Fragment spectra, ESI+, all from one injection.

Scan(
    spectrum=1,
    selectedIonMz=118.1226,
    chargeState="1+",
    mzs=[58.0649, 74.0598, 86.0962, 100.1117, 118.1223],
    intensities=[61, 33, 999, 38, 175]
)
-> The ion is C6H16NO+. RT 8.7 min. Collision energy 35.
Peak assignments: 58.0649: C3H8N+; 86.0962: C5H12N+; 118.1223: C6H16NO+ precursor

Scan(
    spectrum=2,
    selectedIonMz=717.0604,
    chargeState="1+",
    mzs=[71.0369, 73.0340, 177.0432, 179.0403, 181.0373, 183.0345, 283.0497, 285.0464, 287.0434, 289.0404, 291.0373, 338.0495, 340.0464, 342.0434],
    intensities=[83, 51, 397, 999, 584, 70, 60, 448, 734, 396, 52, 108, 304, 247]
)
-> Not annotated. RT 8.7 min. Collision energy 35.

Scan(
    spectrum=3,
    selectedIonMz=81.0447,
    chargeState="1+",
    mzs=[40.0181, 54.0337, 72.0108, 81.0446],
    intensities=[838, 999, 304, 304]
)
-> The ion is C4H5N2+. RT 8.7 min. Collision energy 35.
Peak assignments: 40.0181: C2H2N+; 54.0337: C3H4N+; 81.0446: C4H5N2+ precursor

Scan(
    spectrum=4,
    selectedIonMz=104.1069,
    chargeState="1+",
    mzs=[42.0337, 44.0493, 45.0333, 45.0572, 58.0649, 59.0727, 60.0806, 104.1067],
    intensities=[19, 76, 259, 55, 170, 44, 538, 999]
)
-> [M]+ of Choline (C5H14NO); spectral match. C[N+](C)(C)CCO. RT 8.7 min. Collision energy 35.
Peak assignments: 42.0337: C2H4N+; 44.0493: C2H6N+; 45.0333: C2H5O+; 58.0649: C3H8N+ dimethyliminium; 60.0806: C3H10N+ protonated trimethylamine; 104.1067: C5H14NO+ precursor

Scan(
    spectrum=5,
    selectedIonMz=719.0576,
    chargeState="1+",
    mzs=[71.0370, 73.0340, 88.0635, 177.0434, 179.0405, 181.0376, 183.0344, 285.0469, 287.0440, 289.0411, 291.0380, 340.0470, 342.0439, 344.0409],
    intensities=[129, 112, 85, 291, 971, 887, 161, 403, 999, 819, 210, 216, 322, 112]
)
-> Unknown. RT 8.7 min. Collision energy 35.

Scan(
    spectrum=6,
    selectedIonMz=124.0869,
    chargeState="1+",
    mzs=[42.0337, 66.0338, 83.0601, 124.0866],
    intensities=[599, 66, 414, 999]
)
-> The ion is C6H10N3+. RT 8.8 min. Collision energy 35.
Peak assignments: 42.0337: C2H4N+; 66.0338: C4H4N+; 83.0601: C4H7N2+; 124.0866: C6H10N3+ precursor

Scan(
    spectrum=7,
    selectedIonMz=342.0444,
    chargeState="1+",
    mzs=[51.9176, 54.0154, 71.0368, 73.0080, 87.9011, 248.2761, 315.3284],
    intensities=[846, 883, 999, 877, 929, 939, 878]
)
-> Not annotated. RT 8.8 min. Collision energy 35.

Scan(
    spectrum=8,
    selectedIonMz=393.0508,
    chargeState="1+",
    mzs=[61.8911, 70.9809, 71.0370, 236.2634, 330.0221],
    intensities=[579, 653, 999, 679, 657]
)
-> Unknown. RT 8.8 min. Collision energy 35.

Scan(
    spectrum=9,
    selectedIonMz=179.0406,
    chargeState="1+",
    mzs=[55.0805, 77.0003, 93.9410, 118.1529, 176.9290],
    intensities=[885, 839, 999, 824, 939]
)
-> Not annotated. RT 8.8 min. Collision energy 35.

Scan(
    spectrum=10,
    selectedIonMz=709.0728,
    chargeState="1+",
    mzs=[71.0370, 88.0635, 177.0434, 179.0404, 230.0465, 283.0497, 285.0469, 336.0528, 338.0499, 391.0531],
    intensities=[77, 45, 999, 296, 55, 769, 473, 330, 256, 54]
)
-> No confident match or formula. RT 8.8 min. Collision energy 35.

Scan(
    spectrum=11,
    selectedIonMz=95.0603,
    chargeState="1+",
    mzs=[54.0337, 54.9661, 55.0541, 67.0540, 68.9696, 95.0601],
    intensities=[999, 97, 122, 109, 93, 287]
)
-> The ion is C5H7N2+. Possibly formed in the source. RT 8.8 min. Collision energy 35.
Peak assignments: 54.0337: C3H4N+; 55.0541: C4H7+; 95.0601: C5H7N2+ precursor

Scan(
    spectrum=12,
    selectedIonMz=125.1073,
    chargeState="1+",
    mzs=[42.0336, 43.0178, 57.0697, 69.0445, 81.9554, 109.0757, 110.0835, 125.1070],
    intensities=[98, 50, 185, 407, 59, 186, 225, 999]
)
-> The ion is C7H13N2+. RT 8.8 min. Collision energy 35.
Peak assignments: 42.0336: C2H4N+; 57.0697: C4H9+; 69.0445: C3H5N2+; 109.0757: C6H9N2+; 125.1070: C7H13N2+ precursor

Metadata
Species: Homo sapiens
Instrument: Thermo Orbitrap Fusion Lumos Tribrid
Study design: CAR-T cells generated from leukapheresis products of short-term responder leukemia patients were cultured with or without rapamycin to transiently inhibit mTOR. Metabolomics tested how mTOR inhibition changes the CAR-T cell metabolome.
Sample: health: leukemia, short-term responder to CD19 CAR T therapy; material: CAR-T cells; treatment: rapamycin (mTOR inhibitor); method: HILIC positive mode
Title: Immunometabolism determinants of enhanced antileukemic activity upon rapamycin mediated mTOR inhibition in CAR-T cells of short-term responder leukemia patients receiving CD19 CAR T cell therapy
